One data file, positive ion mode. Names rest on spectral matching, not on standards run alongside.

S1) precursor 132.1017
41.0385 5 (C3H5+ loss of C3H9NO2);
43.0542 3 (C3H7+ loss of C3H7NO2);
44.0494 13 (C2H6N+ loss of C4H8O2);
46.0286 2;
56.0494 6;
57.0334 24;
58.0287 7;
58.0651 2;
68.0495 4;
69.0334 2;
69.0698 6 (C5H9+ loss of CH5NO2);
84.0442 4;
86.0599 4;
86.0963 100 (C5H12N+ loss of CH2O2);
114.0547 1;
132.1020 4 (C6H14NO2+ precursor)
ID: Level 3: C6H13NO2 | [M+H]+ | Leucine or isomer | CC(C)CC(N)C(=O)O Ambiguous: Norleucine (CCCCC(N)C(=O)O) fits too. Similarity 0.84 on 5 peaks. It comes off at 0.9 min. Energy setting: 50.

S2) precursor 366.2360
70.0652 5 (C4H8N+);
72.0806 4 (C4H10N+);
86.0967 7 (C5H12N+);
108.0788 4 (C5H11NNa+);
140.0683 22 (C5H11NNaO2+);
150.0534 4 (C6H9NNaO2+);
154.0831 22 (C6H13NNaO2+);
164.0681 11 (C7H11NNaO2+);
221.1664 3;
253.1524 25 (C11H22N2NaO3+);
267.1676 80 (C12H24N2NaO3+ loss of C5H9NO);
286.0636 3;
366.2363 100 (C17H33N3NaO4+ precursor)
ID: C17H33N3NaO4+; most likely C17H33N3O4 as [M+Na]+. No structure assigned. It comes off at 0.9 min. Energy setting: 50.

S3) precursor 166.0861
79.0540 2 (C6H7+ loss of C3H5NO2);
91.0539 1 (C7H7+ loss of C2H5NO2);
93.0699 4 (C7H9+ loss of C2H3NO2);
103.0541 13 (C8H7+ loss of CH5NO2);
107.0494 4 (C7H7O+ loss of C2H5NO);
120.0806 100 (C8H10N+ loss of CH2O2);
131.0491 3 (C9H7O+ loss of H2O + NH3);
166.0858 1 (C9H12NO2+ precursor)
ID: [M+H]+ of Phenylalanine (C9H11NO2); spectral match. C(c1ccccc1)C(N)C(=O)O. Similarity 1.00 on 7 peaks. It comes off at 0.8 min. Energy setting: 50.

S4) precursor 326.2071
69.0698 1;
70.0650 100 (C4H8N+);
72.0805 3;
84.0807 2;
86.0962 11 (C5H12N+);
98.0599 3;
116.0705 4 (C5H10NO2+);
125.0706 1;
126.0551 1;
183.1488 10 (C10H19N2O+);
195.0770 1;
199.1803 1;
211.1440 1;
229.1545 12 (C11H21N2O3+ loss of C5H7NO);
326.2074 1 (C16H28N3O4+ precursor)
ID: Ion formula C16H28N3O4+; adduct and structure open. It comes off at 0.9 min. Energy setting: 50.

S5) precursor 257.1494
55.0541 17 (C4H7+);
56.0494 18 (C3H6N+);
69.0697 14 (C5H9+);
70.0650 20 (C4H8N+);
72.0807 13 (C4H10N+);
81.0699 9 (C6H9+);
84.0809 3;
86.0963 15 (C5H12N+);
98.0601 28 (C5H8NO+);
98.0964 100 (C6H12N+);
102.0552 5 (C4H8NO2+);
105.0697 4 (C8H9+);
112.1120 38 (C7H14N+);
121.0650 7 (C8H9O+);
126.0552 5 (C6H8NO2+);
130.1234 2;
144.1013 12 (C7H14NO2+);
158.1174 23 (C8H16NO2+ loss of C4H5NO2)
ID: Ion formula C12H21N2O4+; adduct and structure open. It comes off at 0.8 min. Energy setting: 50.

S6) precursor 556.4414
70.0652 34;
71.0857 32 (C5H11+);
86.0966 18;
89.0596 100 (C4H9O2+);
133.0858 37 (C6H13O3+);
195.9852 16;
201.1112 16 (C10H17O4+);
217.8486 18;
515.2480 17
ID: Ion formula C28H62NO9+; adduct and structure open. It comes off at 0.8 min. Energy setting: 50.

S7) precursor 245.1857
69.0697 4;
70.0650 25 (C4H8N+);
86.0963 100 (C5H12N+);
98.0599 7 (C5H8NO+);
120.0806 23 (C8H10N+);
132.1022 2;
154.0735 9;
172.1118 2;
181.0969 1;
217.1334 2
ID: C12H25N2O3+; most likely C12H24N2O3 as [M+H]+. No structure assigned. It comes off at 0.9 min. Energy setting: 50.
Structure candidates for C12H24N2O3 [M+H]+, most likely first: Isoleucylisoleucine, CCC(C)C(N)C(=O)NC(C(=O)O)C(C)CC 8% | H-Leu-Ile-OH, CCC(C)C(NC(=O)C(N)CC(C)C)C(=O)O 6% | Leucylleucine, CC(C)CC(N)C(=O)NC(CC(C)C)C(=O)O 5% | H-Ile-Leu-OH, CCC(C)C(N)C(=O)NC(CC(C)C)C(=O)O 4% | not listed 77%

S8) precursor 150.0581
56.0494 100 (C3H6N+ loss of C2H6O2S);
61.0105 64 (C2H5S+ loss of C3H7NO2);
74.0237 5 (C2H4NO2+ loss of C3H8S);
74.0602 5 (C3H8NO+ loss of C2H4OS);
75.8765 3;
83.1178 4;
87.0262 9 (C4H7S+ loss of CH5NO2);
102.0549 11 (C4H8NO2+ loss of CH4S);
104.0526 44 (C4H10NS+ loss of CH2O2);
133.0316 26 (C5H9O2S+ loss of NH3)
ID: Neutral formula C5H11NO2S ([M+H]+); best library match Methionine, SMILES C(=O)(O)C(N)CCSC. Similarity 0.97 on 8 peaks. It comes off at 0.8 min. Energy setting: 50.

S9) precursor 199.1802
55.0540 6 (C4H7+);
56.0495 3;
57.0573 2;
69.0697 12 (C5H9+);
70.0650 20 (C4H8N+);
72.0806 63 (C4H10N+);
81.0897 1;
84.0443 1;
86.0963 100 (C5H12N+);
98.0602 1;
100.0761 1;
105.0698 2;
125.0707 4;
153.1023 6;
181.0978 3
ID: Ion formula C11H23N2O+; adduct and structure open. It comes off at 0.9 min. Energy setting: 50.

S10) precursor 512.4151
57.0699 49 (C4H9+);
64.0555 13;
70.0651 29;
71.0855 38 (C5H11+);
85.1009 27 (C6H13+);
89.0595 100 (C4H9O2+);
133.0854 35 (C6H13O3+)
ID: Ion formula C26H58NO8+; adduct and structure open. It comes off at 0.8 min. Energy setting: 50.

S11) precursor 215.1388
56.0495 1;
57.0334 1;
59.0494 1;
70.0650 100 (C4H8N+);
72.0807 4;
84.0444 2;
86.0965 3;
109.0757 7 (C6H9N2+);
116.0708 1;
132.0654 4 (C5H10NO3+ loss of C5H9N);
137.0706 8 (C7H9N2O+ loss of C3H10O2);
169.1332 2;
187.1228 2;
200.0942 2;
215.1400 2 (C10H19N2O3+ precursor)
ID: Ion formula C10H19N2O3+; adduct and structure open. It comes off at 0.8 min. Energy setting: 50.

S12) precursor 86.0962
41.0385 20 (C3H5+ loss of C2H7N);
42.0337 3 (C2H4N+ loss of C3H8);
43.0542 17 (C3H7+ loss of C2H5N);
44.0494 69 (C2H6N+ loss of C3H6);
49.8956 1;
56.0493 2;
57.0571 5;
58.0650 2;
69.0335 2;
69.0698 24 (C5H9+ loss of NH3);
86.0963 100 (C5H12N+ precursor)
ID: Ion formula C5H12N+; adduct and structure open. Possibly formed in the source. It comes off at 0.9 min. Energy setting: 50.

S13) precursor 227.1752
68.0493 16 (C4H6N+);
69.0697 11 (C5H9+);
70.0650 8 (C4H8N+);
72.0444 3;
82.0650 10 (C5H8N+);
86.0599 11 (C4H8NO+);
86.0963 100 (C5H12N+);
105.0697 11 (C8H9+);
113.0709 3;
114.0549 4 (C5H8NO2+);
114.0912 3;
124.1115 5 (C8H14N+);
125.0711 3;
149.1077 3;
153.1387 13 (C9H17N2+ loss of C3H6O2);
163.1230 4;
181.1332 15 (C10H17N2O+ loss of C2H6O);
209.1290 3
ID: Ion formula C12H23N2O2+; adduct and structure open. It comes off at 0.9 min. Energy setting: 50.

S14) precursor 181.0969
56.0492 4 (C3H6N+);
68.0493 3 (C4H6N+);
70.0650 39 (C4H8N+);
82.0649 6 (C5H8N+ loss of C4H5NO2);
84.0441 13 (C4H6NO+ loss of C5H7NO);
96.0440 2 (C5H6NO+ loss of C4H7NO);
97.0760 3 (C5H9N2+ loss of C4H4O2);
98.0599 2;
114.0548 2 (C5H8NO2+ loss of C4H5N);
125.0707 52 (C6H9N2O+ loss of C3H4O);
135.0912 5 (C8H11N2+ loss of CH2O2);
137.1068 5 (C8H13N2+ loss of CO2);
138.0787 4;
139.0863 6 (C7H11N2O+ loss of C2H2O);
152.0941 2;
153.1026 14 (C8H13N2O+ loss of CO);
153.1382 6;
181.0970 100 (C9H13N2O2+ precursor)
ID: Ion formula C9H13N2O2+; adduct and structure open. Possibly formed in the source. It comes off at 0.9 min. Energy setting: 50.

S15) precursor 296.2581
55.0178 31 (C3H3O+);
55.0542 40 (C4H7+);
57.0698 100 (C4H9+);
67.0541 65 (C5H7+);
69.0698 44 (C5H9+);
71.0854 22 (C5H11+);
79.0541 30 (C6H7+);
81.0697 64 (C6H9+);
83.0854 27 (C6H11+);
91.0544 11 (C7H7+);
93.0696 33 (C7H9+);
95.0854 47 (C7H11+);
107.0856 20 (C8H11+);
109.1011 25 (C8H13+);
121.1013 22 (C9H13+);
127.1117 12 (C8H15O+);
135.1167 16 (C10H15+);
153.1275 17 (C10H17O+)
ID: Ion formula C18H34NO2+; adduct and structure open. It comes off at 0.8 min. Energy setting: 50.

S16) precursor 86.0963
41.0385 20 (C3H5+ loss of C2H7N);
42.0337 4 (C2H4N+ loss of C3H8);
43.0542 19 (C3H7+ loss of C2H5N);
44.0494 65 (C2H6N+ loss of C3H6);
57.0572 5;
58.0650 3 (C3H8N+ loss of C2H4);
69.0336 2;
69.0698 22 (C5H9+ loss of NH3);
86.0963 100 (C5H12N+ precursor)
ID: Ion formula C5H12N+; adduct and structure open. Possibly formed in the source. It comes off at 0.8 min. Energy setting: 50.

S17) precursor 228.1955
55.0541 63 (C4H7+);
59.0489 34 (C3H7O+);
67.0541 68 (C5H7+);
69.0698 34 (C5H9+);
70.0651 16 (C4H8N+);
72.0806 34 (C4H10N+);
81.0697 55 (C6H9+);
83.0855 27 (C6H11+);
84.0805 27 (C5H10N+);
86.0961 33 (C5H12N+);
93.0697 12 (C7H9+);
95.0854 100 (C7H11+);
99.0919 12;
109.1008 38 (C8H13+);
112.0756 16 (C6H10NO+);
127.0865 14;
129.0550 21;
211.1443 19
ID: C13H26NO2+; most likely C13H25NO2 as [M+H]+. No structure assigned. It comes off at 0.8 min. Energy setting: 50.
Structure candidates for C13H25NO2 [M+H]+, most likely first: 13-aminotridec-8-enoic acid, NCCCCC=CCCCCCCC(=O)O 29% | 2-aminotridec-12-enoic acid, C=CCCCCCCCCCC(N)C(=O)O 4% | 12-oxotridecanamide, CC(=O)CCCCCCCCCCC(N)=O 3% | not listed 64%

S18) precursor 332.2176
56.0495 7 (C3H6N+);
58.0650 29 (C3H8N+);
60.0443 13 (C2H6NO+);
69.0698 11 (C5H9+);
70.0651 3;
72.0807 12 (C4H10N+);
74.0599 21 (C3H8NO+);
84.0444 4;
86.0963 100 (C5H12N+);
87.0553 5 (C3H7N2O+);
91.0541 64 (C7H7+);
101.0708 13 (C4H9N2O+);
128.1073 6 (C7H14NO+);
142.1224 7 (C8H16NO+);
146.0595 14 (C9H8NO+);
173.1284 42 (C8H17N2O2+);
187.1438 41 (C9H19N2O2+);
240.2695 17
ID: C15H30N3O5+; most likely C15H29N3O5 as [M+H]+. No structure assigned. It comes off at 0.9 min. Energy setting: 50.
Structure candidates for C15H29N3O5 [M+H]+, most likely first: Ile-Thr-Val, CCC(C)C(N)C(=O)NC(C(=O)NC(C(=O)O)C(C)C)C(C)O 50% | Leu-Thr-Val, CC(C)CC(N)C(=O)NC(C(=O)NC(C(=O)O)C(C)C)C(C)O 8% | not listed 42%

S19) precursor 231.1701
55.0541 13 (C4H7+);
69.0698 11;
70.0648 6 (C4H8N+);
71.0685 1;
72.0807 100 (C4H10N+);
74.8943 1;
86.0963 99 (C5H12N+);
91.0541 2;
125.0704 2;
132.1018 2 (C6H14NO2+ loss of C5H9NO);
181.0980 2;
183.1126 4
ID: Tentative: ValylIsoleucine (C11H22N2O3, [M+H]+), CCC(C)C(NC(=O)C(N)C(C)C)C(=O)O, or a close isomer. Ambiguous: Leucylvaline (CC(C)CC(N)C(=O)NC(C(=O)O)C(C)C) fits too. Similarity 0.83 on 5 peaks. It comes off at 0.9 min. Energy setting: 50.

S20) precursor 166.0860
60.0553 2;
70.0650 10;
79.0541 2 (C6H7+ loss of C3H5NO2);
91.0539 2 (C7H7+ loss of C2H5NO2);
93.0696 3 (C7H9+ loss of C2H3NO2);
103.0541 14 (C8H7+ loss of CH5NO2);
107.0489 3 (C7H7O+ loss of C2H5NO);
120.0806 100 (C8H10N+ loss of CH2O2);
131.0491 2 (C9H7O+ loss of H2O + NH3);
166.0854 2 (C9H12NO2+ precursor)
ID: [M+H]+ of Phenylalanine (C9H11NO2); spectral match. C(=O)(O)C(N)Cc1ccccc1. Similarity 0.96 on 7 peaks. It comes off at 0.9 min. Energy setting: 50.

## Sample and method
Organism: Escherichia coli
MS platform: Thermo Orbitrap Exploris 240
Dose: 4x MIC
Strain: clinical isolate
Time: 4 h
Material: culture supernatant
Project: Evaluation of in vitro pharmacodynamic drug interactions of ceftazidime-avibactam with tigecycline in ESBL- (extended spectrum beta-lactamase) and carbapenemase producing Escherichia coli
